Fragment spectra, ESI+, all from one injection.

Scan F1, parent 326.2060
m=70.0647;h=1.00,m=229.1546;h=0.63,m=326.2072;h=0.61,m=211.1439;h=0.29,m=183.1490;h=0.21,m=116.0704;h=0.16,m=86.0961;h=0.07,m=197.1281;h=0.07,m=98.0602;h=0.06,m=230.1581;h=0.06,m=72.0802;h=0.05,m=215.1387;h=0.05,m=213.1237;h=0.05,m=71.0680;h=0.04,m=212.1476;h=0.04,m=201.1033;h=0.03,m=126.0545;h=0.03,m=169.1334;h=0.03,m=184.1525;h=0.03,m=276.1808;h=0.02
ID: C16H28N3O4+; most likely C16H27N3O4 as [M+H]+. No structure assigned. (p = 0.95). tR 67 s.
Ranked candidates for C16H27N3O4 [M+H]+: Pro-Ile-Pro, CCC(C)C(NC(=O)C1CCCN1)C(=O)N1CCCC1C(=O)O (7%); Ile-Pro-Pro, CCC(C)C(N)C(=O)N1CCCC1C(=O)N1CCCC1C(=O)O (7%); Pro-Leu-Pro, CC(C)CC(NC(=O)C1CCCN1)C(=O)N1CCCC1C(=O)O (7%); other (79%)
Assigned peaks: 70.0647 C4H8N+; 72.0802 C4H10N+; 86.0961 C5H12N+; 98.0602 C5H8NO+; 116.0704 C5H10NO2+; 183.1490 C10H19N2O+; 197.1281 C10H17N2O2+; 211.1439 C11H19N2O2+; 213.1237 C10H17N2O3+; 215.1387 C10H19N2O3+; 229.1546 C11H21N2O3+; 326.2072 C16H28N3O4+ (precursor)

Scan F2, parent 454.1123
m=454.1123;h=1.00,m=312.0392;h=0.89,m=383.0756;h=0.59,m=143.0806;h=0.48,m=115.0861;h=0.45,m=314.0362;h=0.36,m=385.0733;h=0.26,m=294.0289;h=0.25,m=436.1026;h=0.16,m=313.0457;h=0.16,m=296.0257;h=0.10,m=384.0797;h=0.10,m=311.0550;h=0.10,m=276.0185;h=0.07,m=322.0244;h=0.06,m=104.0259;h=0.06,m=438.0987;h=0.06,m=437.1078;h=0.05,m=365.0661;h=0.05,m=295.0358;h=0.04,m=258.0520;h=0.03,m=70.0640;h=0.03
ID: C17H26Cl2N3O7+; most likely C17H25Cl2N3O7 as [M+H]+. No structure assigned. (p = 0.99). tR 66 s.
Ranked candidates for C17H25Cl2N3O7 [M+H]+: CC(N)C(=O)NC(C)C(=O)NC1C2C(=C(O)OC1(C)C(Cl)Cl)C(=O)CC(O)C2O (in silico) (9%); CC(N)C(=O)CC(NC1C2C(C(=O)CC(O)C2O)C(=O)OC1(C)C(Cl)Cl)C(N)=O (8%); other (83%)
Assigned peaks: 104.0259 C4H7ClN+; 115.0861 C5H11N2O+; 143.0806 C6H11N2O2+; 276.0185 C11H12Cl2NO3+; 294.0289 C11H14Cl2NO4+; 295.0358 C14H12ClO5+; 311.0550 C11H17Cl2N2O4+; 312.0392 C11H16Cl2NO5+; 322.0244 C12H14Cl2NO5+; 365.0661 C14H19Cl2N2O5+; 383.0756 C14H21Cl2N2O6+; 436.1026 C17H24Cl2N3O6+; 454.1123 C17H26Cl2N3O7+ (precursor)

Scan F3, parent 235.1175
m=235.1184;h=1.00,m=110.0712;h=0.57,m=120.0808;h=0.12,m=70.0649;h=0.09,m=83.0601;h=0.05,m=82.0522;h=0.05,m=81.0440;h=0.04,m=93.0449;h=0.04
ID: Level 2: Cyclo(his-pro) | C11H14N4O2 | [M+H]+ | O=C1NC(Cc2cnc[nH]2)C(=O)N2CCCC12. tR 74 s.
Assigned peaks: 70.0649 C4H8N+ pyrrolinium (proline/pyrrolidine immonium); 81.0440 C4H5N2+ from *Cc1cnc[nH]1; 83.0601 C4H7N2+ from *Cc1cnc[nH]1; 93.0449 C5H5N2+; 110.0712 C5H8N3+ histidine immonium; 235.1184 C11H15N4O2+ (precursor)

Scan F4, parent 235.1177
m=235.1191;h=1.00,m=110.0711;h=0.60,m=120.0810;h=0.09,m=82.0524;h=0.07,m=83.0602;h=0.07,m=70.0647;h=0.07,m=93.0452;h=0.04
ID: [M+H]+ of C11H14N4O2. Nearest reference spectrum Cyclo(his-pro), O=C1NC(Cc2cnc[nH]2)C(=O)N2CCCC12; the fit is partial, so an isomer is as likely. tR 72 s.
Assigned peaks: 70.0647 C4H8N+; 83.0602 C4H7N2+; 93.0452 C5H5N2+; 110.0711 C5H8N3+; 235.1191 C11H15N4O2+ (precursor)

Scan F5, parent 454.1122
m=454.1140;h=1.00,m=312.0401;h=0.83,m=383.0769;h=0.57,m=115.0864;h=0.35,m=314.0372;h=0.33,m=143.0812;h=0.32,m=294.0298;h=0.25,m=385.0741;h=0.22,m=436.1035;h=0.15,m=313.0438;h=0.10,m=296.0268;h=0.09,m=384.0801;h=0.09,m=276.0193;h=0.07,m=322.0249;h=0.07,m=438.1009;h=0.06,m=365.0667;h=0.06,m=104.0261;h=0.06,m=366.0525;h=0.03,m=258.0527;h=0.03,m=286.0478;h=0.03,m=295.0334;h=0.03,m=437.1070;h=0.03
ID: C17H26Cl2N3O7+; most likely C17H25Cl2N3O7 as [M+H]+. No structure assigned. (p = 0.99). tR 85 s.
Ranked candidates for C17H25Cl2N3O7 [M+H]+: CC(N)C(=O)NC(C)C(=O)NC1C2C(=C(O)OC1(C)C(Cl)Cl)C(=O)CC(O)C2O (in silico) (9%); CC(N)C(=O)CC(NC1C2C(C(=O)CC(O)C2O)C(=O)OC1(C)C(Cl)Cl)C(N)=O (8%); other (83%)
Assigned peaks: 104.0261 C4H7ClN+; 115.0864 C5H11N2O+; 143.0812 C6H11N2O2+; 258.0527 C11H13ClNO4+; 276.0193 C11H12Cl2NO3+; 294.0298 C11H14Cl2NO4+; 296.0268 C8H11ClN3O7+; 312.0401 C11H16Cl2NO5+; 322.0249 C12H14Cl2NO5+; 365.0667 C14H19Cl2N2O5+; 383.0769 C14H21Cl2N2O6+; 436.1035 C17H24Cl2N3O6+; 454.1140 C17H26Cl2N3O7+ (precursor)

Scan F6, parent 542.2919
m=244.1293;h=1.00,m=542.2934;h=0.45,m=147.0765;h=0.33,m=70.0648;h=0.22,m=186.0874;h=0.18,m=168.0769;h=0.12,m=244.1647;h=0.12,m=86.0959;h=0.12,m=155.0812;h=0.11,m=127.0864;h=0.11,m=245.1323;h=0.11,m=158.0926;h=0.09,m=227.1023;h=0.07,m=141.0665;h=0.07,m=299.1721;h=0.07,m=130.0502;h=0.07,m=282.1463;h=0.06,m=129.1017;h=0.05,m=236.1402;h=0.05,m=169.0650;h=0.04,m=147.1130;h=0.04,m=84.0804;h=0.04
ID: C23H40N7O8+; most likely C23H39N7O8 as [M+H]+. No structure assigned. Class: Polypeptides. (p = 0.98). tR 73 s.
Ranked candidates for C23H39N7O8 [M+H]+: CC(C)CC(NC(=O)CNC(=O)C(N)CCC(N)=O)C(=O)N1CCCC1C(=O)NC(CCC(N)=O)C(=O)O (in silico) (10%); CCC(C)C(NC(=O)CNC(=O)C(N)CCC(N)=O)C(=O)N1CCCC1C(=O)NC(CCC(N)=O)C(=O)O (in silico) (3%); other (87%)
Assigned peaks: 70.0648 C4H8N+; 84.0804 C5H10N+; 86.0959 C5H12N+; 127.0864 C6H11N2O+; 129.1017 C6H13N2O+; 130.0502 C5H8NO3+; 141.0665 C6H9N2O2+; 147.0765 C5H11N2O3+; 147.1130 C6H15N2O2+; 155.0812 C7H11N2O2+; 158.0926 C6H12N3O2+; 168.0769 C7H10N3O2+; 169.0650 C12H9O+; 186.0874 C7H12N3O3+; 227.1023 C10H15N2O4+; 244.1647 C11H22N3O3+; 282.1463 C14H16N7+; 542.2934 C23H40N7O8+ (precursor)

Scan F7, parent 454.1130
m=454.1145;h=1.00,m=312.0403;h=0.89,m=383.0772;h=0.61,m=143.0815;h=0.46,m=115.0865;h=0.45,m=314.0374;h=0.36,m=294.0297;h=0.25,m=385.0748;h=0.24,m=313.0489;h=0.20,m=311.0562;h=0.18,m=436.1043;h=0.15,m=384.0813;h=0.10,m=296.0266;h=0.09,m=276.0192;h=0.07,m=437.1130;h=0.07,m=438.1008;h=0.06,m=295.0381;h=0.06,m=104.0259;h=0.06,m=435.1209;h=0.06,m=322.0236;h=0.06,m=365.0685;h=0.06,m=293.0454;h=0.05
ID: C17H26Cl2N3O7+; most likely C17H25Cl2N3O7 as [M+H]+. No structure assigned. (p = 0.99). tR 70 s.
Ranked candidates for C17H25Cl2N3O7 [M+H]+: CC(N)C(=O)NC(C)C(=O)NC1C2C(=C(O)OC1(C)C(Cl)Cl)C(=O)CC(O)C2O (in silico) (9%); CC(N)C(=O)CC(NC1C2C(C(=O)CC(O)C2O)C(=O)OC1(C)C(Cl)Cl)C(N)=O (8%); other (83%)
Assigned peaks: 104.0259 C4H7ClN+; 115.0865 C5H11N2O+; 143.0815 C6H11N2O2+; 276.0192 C11H12Cl2NO3+; 293.0454 C11H15Cl2N2O3+; 294.0297 C11H14Cl2NO4+; 311.0562 C11H17Cl2N2O4+; 312.0403 C11H16Cl2NO5+; 322.0236 C12H14Cl2NO5+; 383.0772 C14H21Cl2N2O6+; 436.1043 C17H24Cl2N3O6+; 454.1145 C17H26Cl2N3O7+ (precursor)

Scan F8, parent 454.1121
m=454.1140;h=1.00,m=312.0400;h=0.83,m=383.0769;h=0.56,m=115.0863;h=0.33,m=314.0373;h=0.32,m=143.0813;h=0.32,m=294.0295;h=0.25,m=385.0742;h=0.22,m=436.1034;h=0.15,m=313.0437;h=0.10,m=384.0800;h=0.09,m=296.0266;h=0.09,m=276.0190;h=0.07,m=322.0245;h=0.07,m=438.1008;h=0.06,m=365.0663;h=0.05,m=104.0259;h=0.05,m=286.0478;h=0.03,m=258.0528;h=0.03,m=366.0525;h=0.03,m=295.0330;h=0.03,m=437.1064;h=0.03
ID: C17H26Cl2N3O7+; most likely C17H25Cl2N3O7 as [M+H]+. No structure assigned. (p = 0.99). tR 83 s.
Ranked candidates for C17H25Cl2N3O7 [M+H]+: CC(N)C(=O)NC(C)C(=O)NC1C2C(=C(O)OC1(C)C(Cl)Cl)C(=O)CC(O)C2O (in silico) (9%); CC(N)C(=O)CC(NC1C2C(C(=O)CC(O)C2O)C(=O)OC1(C)C(Cl)Cl)C(N)=O (8%); other (83%)
Assigned peaks: 104.0259 C4H7ClN+; 115.0863 C5H11N2O+; 143.0813 C6H11N2O2+; 258.0528 C11H13ClNO4+; 276.0190 C11H12Cl2NO3+; 286.0478 C12H13ClNO5+; 294.0295 C11H14Cl2NO4+; 312.0400 C11H16Cl2NO5+; 322.0245 C12H14Cl2NO5+; 365.0663 C14H19Cl2N2O5+; 383.0769 C14H21Cl2N2O6+; 436.1034 C17H24Cl2N3O6+; 454.1140 C17H26Cl2N3O7+ (precursor)

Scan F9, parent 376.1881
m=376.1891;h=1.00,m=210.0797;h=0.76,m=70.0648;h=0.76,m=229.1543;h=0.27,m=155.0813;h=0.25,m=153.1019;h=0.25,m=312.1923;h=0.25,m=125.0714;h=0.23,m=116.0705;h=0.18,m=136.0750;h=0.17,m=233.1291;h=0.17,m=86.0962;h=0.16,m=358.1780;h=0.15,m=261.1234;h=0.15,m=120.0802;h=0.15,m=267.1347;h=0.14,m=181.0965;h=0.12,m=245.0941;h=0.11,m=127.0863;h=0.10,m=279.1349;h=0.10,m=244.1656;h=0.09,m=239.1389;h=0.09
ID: C16H30N3O5S+; most likely C16H29N3O5S as [M+H]+. No structure assigned. (p = 0.95). tR 69 s.
Assigned peaks: 70.0648 C4H8N+; 86.0962 C5H12N+; 116.0705 C5H10NO2+; 120.0802 C8H10N+; 125.0714 C6H9N2O+; 127.0863 C6H11N2O+; 136.0750 C8H10NO+; 153.1019 C8H13N2O+; 155.0813 C7H11N2O2+; 181.0965 C9H13N2O2+; 210.0797 C7H16NO4S+; 229.1543 C11H21N2O3+; 233.1291 C13H17N2O2+; 239.1389 C12H19N2O3+; 244.1656 C11H22N3O3+; 261.1234 C14H17N2O3+; 312.1923 C15H26N3O4+; 358.1780 C16H28N3O4S+; 376.1891 C16H30N3O5S+ (precursor)

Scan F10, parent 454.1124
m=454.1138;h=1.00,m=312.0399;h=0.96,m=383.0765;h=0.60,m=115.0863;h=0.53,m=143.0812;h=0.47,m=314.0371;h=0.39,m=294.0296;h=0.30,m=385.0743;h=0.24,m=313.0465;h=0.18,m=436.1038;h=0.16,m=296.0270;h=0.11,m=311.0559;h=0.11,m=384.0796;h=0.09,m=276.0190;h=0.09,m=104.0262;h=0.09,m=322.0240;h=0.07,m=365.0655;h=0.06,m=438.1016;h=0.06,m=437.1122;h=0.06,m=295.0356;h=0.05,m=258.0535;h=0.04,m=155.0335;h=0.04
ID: C17H26Cl2N3O7+; most likely C17H25Cl2N3O7 as [M+H]+. No structure assigned. (p = 0.99). tR 68 s.
Ranked candidates for C17H25Cl2N3O7 [M+H]+: CC(N)C(=O)NC(C)C(=O)NC1C2C(=C(O)OC1(C)C(Cl)Cl)C(=O)CC(O)C2O (in silico) (9%); CC(N)C(=O)CC(NC1C2C(C(=O)CC(O)C2O)C(=O)OC1(C)C(Cl)Cl)C(N)=O (8%); other (83%)
Assigned peaks: 104.0262 C4H7ClN+; 115.0863 C5H11N2O+; 143.0812 C6H11N2O2+; 155.0335 C7H7O4+; 276.0190 C11H12Cl2NO3+; 294.0296 C11H14Cl2NO4+; 296.0270 C8H11ClN3O7+; 311.0559 C11H17Cl2N2O4+; 312.0399 C11H16Cl2NO5+; 313.0465 C14H14ClO6+; 322.0240 C12H14Cl2NO5+; 365.0655 C14H19Cl2N2O5+; 383.0765 C14H21Cl2N2O6+; 436.1038 C17H24Cl2N3O6+; 454.1138 C17H26Cl2N3O7+ (precursor)

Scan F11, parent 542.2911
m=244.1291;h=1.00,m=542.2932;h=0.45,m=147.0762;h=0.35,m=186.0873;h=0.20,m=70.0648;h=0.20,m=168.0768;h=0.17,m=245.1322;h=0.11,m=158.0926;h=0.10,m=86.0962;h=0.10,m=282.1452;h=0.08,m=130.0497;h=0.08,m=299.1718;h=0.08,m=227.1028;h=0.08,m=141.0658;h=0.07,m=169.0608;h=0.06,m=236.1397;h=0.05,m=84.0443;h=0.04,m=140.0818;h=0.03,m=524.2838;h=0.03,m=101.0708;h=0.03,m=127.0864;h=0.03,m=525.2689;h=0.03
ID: C23H40N7O8+; most likely C23H39N7O8 as [M+H]+. No structure assigned. Class: Polypeptides. (p = 0.99). tR 70 s.
Ranked candidates for C23H39N7O8 [M+H]+: CC(C)CC(NC(=O)CNC(=O)C(N)CCC(N)=O)C(=O)N1CCCC1C(=O)NC(CCC(N)=O)C(=O)O (in silico) (10%); CCC(C)C(NC(=O)CNC(=O)C(N)CCC(N)=O)C(=O)N1CCCC1C(=O)NC(CCC(N)=O)C(=O)O (in silico) (3%); other (87%)
Assigned peaks: 70.0648 C4H8N+; 86.0962 C5H12N+; 130.0497 C5H8NO3+; 141.0658 C6H9N2O2+; 147.0762 C5H11N2O3+; 158.0926 C6H12N3O2+; 168.0768 C7H10N3O2+; 169.0608 C7H9N2O3+; 186.0873 C7H12N3O3+; 236.1397 C12H18N3O2+; 244.1291 C10H18N3O4+; 299.1718 C13H23N4O4+; 542.2932 C23H40N7O8+ (precursor)

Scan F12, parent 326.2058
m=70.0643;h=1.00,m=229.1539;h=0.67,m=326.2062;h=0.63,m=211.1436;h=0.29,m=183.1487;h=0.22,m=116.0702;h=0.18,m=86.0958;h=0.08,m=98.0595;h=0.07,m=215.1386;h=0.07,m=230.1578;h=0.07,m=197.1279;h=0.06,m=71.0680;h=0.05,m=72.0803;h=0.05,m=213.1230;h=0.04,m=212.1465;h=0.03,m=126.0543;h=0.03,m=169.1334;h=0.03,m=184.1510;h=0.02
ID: C16H28N3O4+; most likely C16H27N3O4 as [M+H]+. No structure assigned. (p = 0.95). tR 66 s.
Ranked candidates for C16H27N3O4 [M+H]+: Pro-Ile-Pro, CCC(C)C(NC(=O)C1CCCN1)C(=O)N1CCCC1C(=O)O (7%); Ile-Pro-Pro, CCC(C)C(N)C(=O)N1CCCC1C(=O)N1CCCC1C(=O)O (7%); Pro-Leu-Pro, CC(C)CC(NC(=O)C1CCCN1)C(=O)N1CCCC1C(=O)O (7%); other (79%)
Assigned peaks: 70.0643 C4H8N+; 72.0803 C4H10N+; 86.0958 C5H12N+; 98.0595 C5H8NO+; 116.0702 C5H10NO2+; 183.1487 C10H19N2O+; 197.1279 C10H17N2O2+; 211.1436 C11H19N2O2+; 213.1230 C10H17N2O3+; 215.1386 C10H19N2O3+; 229.1539 C11H21N2O3+; 326.2062 C16H28N3O4+ (precursor)

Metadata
Organism: Burkholderia thailandensis
Mass spectrometer: impact II
Preparation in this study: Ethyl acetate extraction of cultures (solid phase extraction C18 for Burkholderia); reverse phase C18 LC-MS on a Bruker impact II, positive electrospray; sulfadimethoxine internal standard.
Material: bacterial culture extract
Tags: microbeMAAST, Burkholderia, Virbrio
